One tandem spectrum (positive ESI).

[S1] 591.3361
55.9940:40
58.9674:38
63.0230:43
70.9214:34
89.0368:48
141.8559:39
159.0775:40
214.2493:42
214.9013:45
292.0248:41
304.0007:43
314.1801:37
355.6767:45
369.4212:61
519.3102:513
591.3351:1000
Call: Unassigned. It comes off at 8.1 min.

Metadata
Source given for the study: environmental samples
Mass spectrometer: LTQ Orbitrap Elite
This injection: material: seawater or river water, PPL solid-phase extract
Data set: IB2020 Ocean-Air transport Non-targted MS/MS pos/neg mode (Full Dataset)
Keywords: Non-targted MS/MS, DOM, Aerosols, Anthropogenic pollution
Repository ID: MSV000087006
